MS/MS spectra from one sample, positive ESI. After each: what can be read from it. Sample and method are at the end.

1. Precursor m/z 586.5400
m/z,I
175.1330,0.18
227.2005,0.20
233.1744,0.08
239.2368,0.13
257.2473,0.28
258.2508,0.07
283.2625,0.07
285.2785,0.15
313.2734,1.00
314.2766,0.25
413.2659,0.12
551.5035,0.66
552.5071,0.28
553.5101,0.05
Head-group and chain ions give diacylglycerol: DG 16:0_16:0, C35H68O5, [M+NH4]+. Elutes at 48.3 min.
Assigned peaks: 175.1330: C9H19O3+; 551.5035: C35H67O4+

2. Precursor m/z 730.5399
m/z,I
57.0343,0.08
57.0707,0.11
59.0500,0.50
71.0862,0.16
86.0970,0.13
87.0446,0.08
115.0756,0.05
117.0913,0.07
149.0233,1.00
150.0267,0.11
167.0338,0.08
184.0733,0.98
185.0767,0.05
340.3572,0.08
Fragments are those of a phosphatidylcholine. Mass fits PC 32:2, C40H76NO8P, as [M+H]+. Sum composition; the individual chains are not resolved. Elutes at 49.3 min.
Assigned peaks: 57.0343: C3H5O+; 57.0707: C4H9+; 59.0500: C3H7O+; 71.0862: C5H11+; 86.0970: C5H12N+; 87.0446: C4H7O2+; 115.0756: C6H11O2+; 117.0913: C6H13O2+; 149.0233: C8H5O3+; 167.0338: C8H7O4+; 184.0733: C5H15NO4P+

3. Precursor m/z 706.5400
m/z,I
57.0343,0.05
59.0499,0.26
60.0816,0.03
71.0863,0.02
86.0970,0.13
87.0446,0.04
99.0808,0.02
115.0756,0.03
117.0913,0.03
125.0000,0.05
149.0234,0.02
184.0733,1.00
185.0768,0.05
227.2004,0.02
[M+H]+ of PC 30:0, C38H76NO8P (rule-based lipid annotation). Elutes at 49.8 min.
Assigned peaks: 57.0343: C3H5O+; 59.0499: C3H7O+; 86.0970: C5H12N+; 125.0000: C2H6O4P+; 184.0733: C5H15NO4P+

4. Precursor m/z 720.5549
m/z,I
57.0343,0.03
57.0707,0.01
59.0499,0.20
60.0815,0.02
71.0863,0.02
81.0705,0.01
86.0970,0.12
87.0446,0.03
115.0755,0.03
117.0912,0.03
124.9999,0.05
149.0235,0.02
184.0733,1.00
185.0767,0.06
Fragments are those of a phosphatidylcholine. Mass fits PC 31:0, C39H78NO8P, as [M+H]+. Elutes at 50.0 min.
Assigned peaks: 59.0499: C3H7O+; 86.0970: C5H12N+; 124.9999: C2H6O4P+; 184.0733: C5H15NO4P+

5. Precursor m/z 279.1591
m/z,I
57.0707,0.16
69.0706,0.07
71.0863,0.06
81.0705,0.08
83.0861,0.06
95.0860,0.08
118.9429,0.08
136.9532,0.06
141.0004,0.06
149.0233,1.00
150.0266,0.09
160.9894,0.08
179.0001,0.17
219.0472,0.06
[M+H]+ of C16H22O4. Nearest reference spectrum Dibutyl phthalate, CCCCOC(=O)c1ccccc1C(=O)OCCCC; the fit is partial, so an isomer is as likely. Elutes at 50.1 min.
Assigned peaks: 69.0706: C5H9+; 81.0705: C6H9+; 95.0860: C7H11+; 149.0233: C8H5O3+

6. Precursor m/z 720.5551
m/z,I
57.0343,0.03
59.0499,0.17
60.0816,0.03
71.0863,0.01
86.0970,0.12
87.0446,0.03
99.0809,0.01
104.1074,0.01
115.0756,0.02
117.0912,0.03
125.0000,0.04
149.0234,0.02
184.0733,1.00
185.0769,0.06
Fragments are those of a phosphatidylcholine. Mass fits PC 31:0, C39H78NO8P, as [M+H]+. Elutes at 50.4 min.
Assigned peaks: 59.0499: C3H7O+; 86.0970: C5H12N+; 125.0000: C2H6O4P+; 184.0733: C5H15NO4P+

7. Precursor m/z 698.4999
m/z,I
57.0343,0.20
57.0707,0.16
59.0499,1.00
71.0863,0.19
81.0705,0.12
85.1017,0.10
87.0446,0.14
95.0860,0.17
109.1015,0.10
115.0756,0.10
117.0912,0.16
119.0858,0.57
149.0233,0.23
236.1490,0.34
[M+H]+ of DGTS 32:7, C42H67NO7 (rule-based lipid annotation). Elutes at 51.1 min.
Assigned peaks: 57.0343: C3H5O+; 57.0707: C4H9+; 59.0499: C3H7O+; 71.0863: C5H11+; 81.0705: C6H9+; 85.1017: C6H13+; 87.0446: C4H7O2+; 95.0860: C7H11+; 109.1015: C8H13+; 115.0756: C6H11O2+; 117.0912: C6H13O2+; 119.0858: C9H11+; 149.0233: C8H5O3+

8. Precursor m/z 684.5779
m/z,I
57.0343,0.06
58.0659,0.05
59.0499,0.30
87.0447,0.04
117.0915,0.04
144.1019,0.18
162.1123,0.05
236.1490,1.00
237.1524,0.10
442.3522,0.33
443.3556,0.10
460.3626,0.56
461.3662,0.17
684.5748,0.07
Lipid: DGTS 30:0 (C40H77NO7, [M+H]+). Elutes at 51.4 min.
Assigned peaks: 57.0343: C3H5O+; 58.0659: C3H8N+; 59.0499: C3H7O+; 87.0447: C4H7O2+; 144.1019: C7H14NO2+; 162.1123: C7H16NO3+; 684.5748: precursor

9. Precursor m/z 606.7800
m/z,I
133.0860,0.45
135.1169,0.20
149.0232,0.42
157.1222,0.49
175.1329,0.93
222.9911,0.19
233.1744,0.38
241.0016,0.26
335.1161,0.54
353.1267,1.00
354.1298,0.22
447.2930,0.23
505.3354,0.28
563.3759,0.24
Unassigned. Elutes at 51.5 min.

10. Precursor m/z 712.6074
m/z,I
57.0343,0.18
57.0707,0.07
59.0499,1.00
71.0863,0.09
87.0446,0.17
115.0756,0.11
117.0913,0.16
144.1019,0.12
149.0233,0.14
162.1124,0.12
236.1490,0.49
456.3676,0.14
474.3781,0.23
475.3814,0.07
Lipid: DGTS 32:0 (C42H81NO7, [M+H]+). Elutes at 51.6 min.
Assigned peaks: 57.0343: C3H5O+; 57.0707: C4H9+; 59.0499: C3H7O+; 71.0863: C5H11+; 87.0446: C4H7O2+; 115.0756: C6H11O2+; 117.0913: C6H13O2+; 144.1019: C7H14NO2+; 149.0233: C8H5O3+; 162.1124: C7H16NO3+

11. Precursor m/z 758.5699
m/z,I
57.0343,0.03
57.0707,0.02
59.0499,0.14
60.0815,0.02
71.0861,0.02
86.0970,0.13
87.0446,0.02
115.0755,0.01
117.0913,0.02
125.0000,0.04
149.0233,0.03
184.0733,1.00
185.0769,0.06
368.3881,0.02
Lipid: PC 34:2 (C42H80NO8P, [M+H]+). Elutes at 51.6 min.
Assigned peaks: 59.0499: C3H7O+; 86.0970: C5H12N+; 125.0000: C2H6O4P+; 184.0733: C5H15NO4P+

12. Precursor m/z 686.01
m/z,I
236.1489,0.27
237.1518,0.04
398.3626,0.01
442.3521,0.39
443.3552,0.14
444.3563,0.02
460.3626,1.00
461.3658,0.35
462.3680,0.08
No annotation. Elutes at 51.7 min.

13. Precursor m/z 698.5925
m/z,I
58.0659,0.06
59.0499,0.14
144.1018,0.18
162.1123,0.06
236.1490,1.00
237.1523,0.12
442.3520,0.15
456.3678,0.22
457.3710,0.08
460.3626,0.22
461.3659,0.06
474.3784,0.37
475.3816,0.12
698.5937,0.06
DGTS or DGTA betaine lipid; DGTS 31:0; C41H79NO7; [M+H]+. Elutes at 51.9 min.
Assigned peaks: 58.0659: C3H8N+; 59.0499: C3H7O+; 144.1018: C7H14NO2+; 162.1123: C7H16NO3+; 698.5937: precursor

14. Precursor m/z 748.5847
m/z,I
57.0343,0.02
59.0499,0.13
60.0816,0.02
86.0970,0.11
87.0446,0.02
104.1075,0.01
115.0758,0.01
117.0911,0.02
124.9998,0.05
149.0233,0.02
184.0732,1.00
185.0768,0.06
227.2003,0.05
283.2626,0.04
PC 33:0, C41H82NO8P, [M+H]+; phosphatidylcholine by its class-specific fragments. Elutes at 51.9 min.
Assigned peaks: 59.0499: C3H7O+; 86.0970: C5H12N+; 124.9998: C2H6O4P+; 184.0732: C5H15NO4P+

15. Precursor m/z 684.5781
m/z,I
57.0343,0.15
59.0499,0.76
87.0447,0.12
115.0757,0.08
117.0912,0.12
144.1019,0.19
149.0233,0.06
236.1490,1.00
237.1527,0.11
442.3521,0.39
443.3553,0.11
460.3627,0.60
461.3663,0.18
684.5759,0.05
Level 3: DGTS 30:0 | C40H77NO7 | [M+H]+. Elutes at 52.0 min.
Assigned peaks: 57.0343: C3H5O+; 59.0499: C3H7O+; 87.0447: C4H7O2+; 115.0757: C6H11O2+; 117.0912: C6H13O2+; 144.1019: C7H14NO2+; 149.0233: C8H5O3+; 684.5759: precursor

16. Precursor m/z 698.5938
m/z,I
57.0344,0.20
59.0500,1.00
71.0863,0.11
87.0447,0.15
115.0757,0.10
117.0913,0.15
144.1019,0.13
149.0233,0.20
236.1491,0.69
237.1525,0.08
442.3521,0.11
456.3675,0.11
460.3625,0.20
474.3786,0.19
Lipid: DGTS 31:0 (C41H79NO7, [M+H]+). Elutes at 52.2 min.
Assigned peaks: 57.0344: C3H5O+; 59.0500: C3H7O+; 71.0863: C5H11+; 87.0447: C4H7O2+; 115.0757: C6H11O2+; 117.0913: C6H13O2+; 144.1019: C7H14NO2+; 149.0233: C8H5O3+

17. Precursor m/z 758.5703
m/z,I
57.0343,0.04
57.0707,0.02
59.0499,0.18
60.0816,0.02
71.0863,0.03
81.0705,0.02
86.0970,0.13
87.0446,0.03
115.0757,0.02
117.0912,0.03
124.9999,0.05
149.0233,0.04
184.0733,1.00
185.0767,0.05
Fragments are those of a phosphatidylcholine. Mass fits PC 34:2, C42H80NO8P, as [M+H]+. Elutes at 52.2 min.
Assigned peaks: 59.0499: C3H7O+; 86.0970: C5H12N+; 124.9999: C2H6O4P+; 184.0733: C5H15NO4P+

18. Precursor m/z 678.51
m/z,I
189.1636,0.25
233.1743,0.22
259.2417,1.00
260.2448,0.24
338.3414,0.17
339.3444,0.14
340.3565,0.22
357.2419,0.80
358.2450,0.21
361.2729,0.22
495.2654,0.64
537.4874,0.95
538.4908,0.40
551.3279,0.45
Fragments are those of a phosphatidylethanolamine. Mass fits PE 31:0, C36H72NO8P, as [M+H]+. Elutes at 52.7 min.
Assigned peaks: 189.1636: C14H21+; 357.2419: C16H38O6P+

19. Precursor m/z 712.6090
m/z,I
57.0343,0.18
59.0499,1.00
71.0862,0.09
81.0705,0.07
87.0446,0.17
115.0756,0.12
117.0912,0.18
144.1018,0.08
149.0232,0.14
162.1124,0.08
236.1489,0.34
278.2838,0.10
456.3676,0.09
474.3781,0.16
Level 3: DGTS 32:0 | C42H81NO7 | [M+H]+. Elutes at 52.8 min.
Assigned peaks: 57.0343: C3H5O+; 59.0499: C3H7O+; 71.0862: C5H11+; 81.0705: C6H9+; 87.0446: C4H7O2+; 115.0756: C6H11O2+; 117.0912: C6H13O2+; 144.1018: C7H14NO2+; 149.0232: C8H5O3+; 162.1124: C7H16NO3+

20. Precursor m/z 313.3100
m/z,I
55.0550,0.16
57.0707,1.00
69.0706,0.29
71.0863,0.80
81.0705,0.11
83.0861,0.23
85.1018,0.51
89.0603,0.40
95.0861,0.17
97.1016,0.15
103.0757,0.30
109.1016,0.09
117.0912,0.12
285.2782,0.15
[M+H]+ of C20H40O2. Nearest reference: FA 20:0; the fit is partial. Elutes at 53.3 min.
Assigned peaks: 55.0550: C4H7+; 57.0707: C4H9+; 69.0706: C5H9+; 71.0863: C5H11+; 81.0705: C6H9+; 83.0861: C6H11+; 85.1018: C6H13+; 95.0861: C7H11+; 97.1016: C7H13+; 103.0757: C5H11O2+

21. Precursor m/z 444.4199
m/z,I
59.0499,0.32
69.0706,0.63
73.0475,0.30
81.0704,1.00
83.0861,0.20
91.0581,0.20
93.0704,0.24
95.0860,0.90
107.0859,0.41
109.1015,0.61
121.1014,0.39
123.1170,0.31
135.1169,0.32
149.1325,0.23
Level 3: C30H50O | [M+NH4]+ | 3-Epilupeol or isomer | C=C(C)C1CCC2(C)CCC3(C)C(CCC4C5(C)CCC(O)C(C)(C)C5CCC43C)C12. Elutes at 53.3 min.
Assigned peaks: 59.0499: C3H7O+; 69.0706: C5H9+; 81.0704: C6H9+; 83.0861: C6H11+; 93.0704: C7H9+; 95.0860: C7H11+; 107.0859: C8H11+; 109.1015: C8H13+; 121.1014: C9H13+; 123.1170: C9H15+; 135.1169: C10H15+; 149.1325: C11H17+

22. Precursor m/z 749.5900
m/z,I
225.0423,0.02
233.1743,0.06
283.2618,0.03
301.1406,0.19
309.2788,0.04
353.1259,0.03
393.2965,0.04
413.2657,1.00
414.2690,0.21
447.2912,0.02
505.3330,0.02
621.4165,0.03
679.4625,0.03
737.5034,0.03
Unknown. Elutes at 53.7 min.

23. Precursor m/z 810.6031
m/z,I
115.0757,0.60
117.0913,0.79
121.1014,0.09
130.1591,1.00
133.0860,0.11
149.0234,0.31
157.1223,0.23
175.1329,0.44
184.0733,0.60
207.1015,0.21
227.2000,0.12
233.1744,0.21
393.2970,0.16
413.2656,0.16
phosphatidylcholine; PC 38:4; C46H84NO8P; [M+H]+. Elutes at 54.2 min.
Assigned peaks: 115.0757: C6H11O2+; 117.0913: C6H13O2+; 121.1014: C9H13+; 130.1591: C8H20N+; 149.0234: C8H5O3+; 157.1223: C9H17O2+; 175.1329: C9H19O3+; 184.0733: C5H15NO4P+; 207.1015: C12H15O3+

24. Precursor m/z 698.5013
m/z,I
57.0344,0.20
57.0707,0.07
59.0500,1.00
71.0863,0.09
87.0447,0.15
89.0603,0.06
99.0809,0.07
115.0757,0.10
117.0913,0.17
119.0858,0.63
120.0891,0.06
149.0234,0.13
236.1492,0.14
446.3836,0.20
Lipid: DGTS 32:7 (C42H67NO7, [M+H]+). Elutes at 54.4 min.
Assigned peaks: 57.0344: C3H5O+; 57.0707: C4H9+; 59.0500: C3H7O+; 71.0863: C5H11+; 87.0447: C4H7O2+; 99.0809: C6H11O+; 115.0757: C6H11O2+; 117.0913: C6H13O2+; 119.0858: C9H11+; 149.0234: C8H5O3+

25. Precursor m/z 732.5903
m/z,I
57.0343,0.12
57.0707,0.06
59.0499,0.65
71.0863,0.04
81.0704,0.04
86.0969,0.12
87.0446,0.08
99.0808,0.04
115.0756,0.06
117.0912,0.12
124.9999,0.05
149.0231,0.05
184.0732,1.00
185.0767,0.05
Level 3: PC O-33:1 | C41H82NO7P | [M+H]+. Only the total of carbons and double bonds is known. Elutes at 55.0 min.
Assigned peaks: 57.0343: C3H5O+; 57.0707: C4H9+; 59.0499: C3H7O+; 71.0863: C5H11+; 81.0704: C6H9+; 86.0969: C5H12N+; 87.0446: C4H7O2+; 99.0808: C6H11O+; 115.0756: C6H11O2+; 117.0912: C6H13O2+; 124.9999: C2H6O4P+; 149.0231: C8H5O3+; 184.0732: C5H15NO4P+

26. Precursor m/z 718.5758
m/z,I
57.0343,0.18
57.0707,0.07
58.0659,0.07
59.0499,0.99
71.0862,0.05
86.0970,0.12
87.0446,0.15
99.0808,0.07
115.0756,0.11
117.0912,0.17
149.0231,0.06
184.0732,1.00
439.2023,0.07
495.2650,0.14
Lipid: PC O-32:1 (C40H80NO7P, [M+H]+). Elutes at 55.2 min.
Assigned peaks: 57.0343: C3H5O+; 57.0707: C4H9+; 58.0659: C3H8N+; 59.0499: C3H7O+; 71.0862: C5H11+; 86.0970: C5H12N+; 87.0446: C4H7O2+; 99.0808: C6H11O+; 115.0756: C6H11O2+; 117.0912: C6H13O2+; 149.0231: C8H5O3+; 184.0732: C5H15NO4P+

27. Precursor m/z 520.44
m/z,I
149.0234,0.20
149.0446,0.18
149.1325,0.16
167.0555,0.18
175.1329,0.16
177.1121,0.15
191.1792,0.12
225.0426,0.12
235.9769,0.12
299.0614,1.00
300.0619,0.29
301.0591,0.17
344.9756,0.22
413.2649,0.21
Unassigned. Elutes at 55.3 min.

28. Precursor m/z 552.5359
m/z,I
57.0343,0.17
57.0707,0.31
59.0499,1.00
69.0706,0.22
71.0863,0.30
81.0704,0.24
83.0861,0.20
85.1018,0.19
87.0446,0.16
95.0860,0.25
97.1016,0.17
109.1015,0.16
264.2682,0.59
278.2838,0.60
Level 3: Cer 35:1;O2 | C35H69NO3 | [M+H]+. Only the total of carbons and double bonds is known. Elutes at 55.3 min.
Assigned peaks: 57.0343: C3H5O+; 57.0707: C4H9+; 59.0499: C3H7O+; 69.0706: C5H9+; 71.0863: C5H11+; 81.0704: C6H9+; 83.0861: C6H11+; 85.1018: C6H13+; 87.0446: C4H7O2+; 95.0860: C7H11+; 97.1016: C7H13+; 109.1015: C8H13+

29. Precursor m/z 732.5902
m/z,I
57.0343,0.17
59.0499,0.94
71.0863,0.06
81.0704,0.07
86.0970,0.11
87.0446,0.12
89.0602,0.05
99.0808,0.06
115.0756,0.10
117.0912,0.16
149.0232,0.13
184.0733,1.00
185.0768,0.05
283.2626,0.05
Lipid: PC O-33:1 (C41H82NO7P, [M+H]+). Sum composition; the individual chains are not resolved. Elutes at 56.1 min.
Assigned peaks: 57.0343: C3H5O+; 59.0499: C3H7O+; 71.0863: C5H11+; 81.0704: C6H9+; 86.0970: C5H12N+; 87.0446: C4H7O2+; 99.0808: C6H11O+; 115.0756: C6H11O2+; 117.0912: C6H13O2+; 149.0232: C8H5O3+; 184.0733: C5H15NO4P+

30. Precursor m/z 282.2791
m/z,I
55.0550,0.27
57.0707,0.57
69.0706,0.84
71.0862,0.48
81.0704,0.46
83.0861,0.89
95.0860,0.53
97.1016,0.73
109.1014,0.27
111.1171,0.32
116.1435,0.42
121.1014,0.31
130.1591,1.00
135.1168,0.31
Formula C18H35NO ([M+H]+), rings plus double bonds: 2. No structure assigned. Elutes at 56.7 min.
Assigned peaks: 55.0550: C4H7+; 57.0707: C4H9+; 69.0706: C5H9+; 71.0862: C5H11+; 81.0704: C6H9+; 83.0861: C6H11+; 95.0860: C7H11+; 97.1016: C7H13+; 109.1014: C8H13+; 111.1171: C8H15+; 116.1435: C7H18N+; 121.1014: C9H13+; 130.1591: C8H20N+; 135.1168: C10H15+

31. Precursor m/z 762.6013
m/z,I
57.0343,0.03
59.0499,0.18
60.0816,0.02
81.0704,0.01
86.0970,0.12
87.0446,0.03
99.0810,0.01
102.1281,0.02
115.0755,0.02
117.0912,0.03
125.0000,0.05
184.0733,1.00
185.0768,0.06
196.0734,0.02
[M+H]+ of PC 34:0, C42H84NO8P (rule-based lipid annotation). Elutes at 56.7 min.
Assigned peaks: 59.0499: C3H7O+; 86.0970: C5H12N+; 125.0000: C2H6O4P+; 184.0733: C5H15NO4P+

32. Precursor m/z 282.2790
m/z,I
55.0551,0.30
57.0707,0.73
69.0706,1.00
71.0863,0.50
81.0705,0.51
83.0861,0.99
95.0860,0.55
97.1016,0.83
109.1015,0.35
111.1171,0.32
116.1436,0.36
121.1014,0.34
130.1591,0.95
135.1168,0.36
C18H35NO, seen as [M+H]+: FA 18:1 amide. Elutes at 57.2 min.
Assigned peaks: 55.0551: C4H7+; 57.0707: C4H9+; 69.0706: C5H9+; 71.0863: C5H11+; 81.0705: C6H9+; 83.0861: C6H11+; 95.0860: C7H11+; 97.1016: C7H13+; 109.1015: C8H13+; 111.1171: C8H15+; 121.1014: C9H13+; 135.1168: C10H15+

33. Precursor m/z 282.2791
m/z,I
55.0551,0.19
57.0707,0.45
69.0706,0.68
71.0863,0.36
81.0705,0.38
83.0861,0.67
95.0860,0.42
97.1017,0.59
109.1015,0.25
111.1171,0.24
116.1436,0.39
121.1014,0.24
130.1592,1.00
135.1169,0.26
Ion C18H36NO+; neutral C18H35NO, RDBE 2; structure open. Elutes at 57.6 min.
Assigned peaks: 55.0551: C4H7+; 57.0707: C4H9+; 69.0706: C5H9+; 71.0863: C5H11+; 81.0705: C6H9+; 83.0861: C6H11+; 95.0860: C7H11+; 97.1017: C7H13+; 109.1015: C8H13+; 111.1171: C8H15+; 116.1436: C7H18N+; 121.1014: C9H13+; 130.1592: C8H20N+; 135.1169: C10H15+

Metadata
Source: Theonella swinhoei
Acquired on: Q Exactive
Preparation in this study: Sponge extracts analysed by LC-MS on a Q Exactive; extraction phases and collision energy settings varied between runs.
Project: Theonella swinhoei (white chemotype)
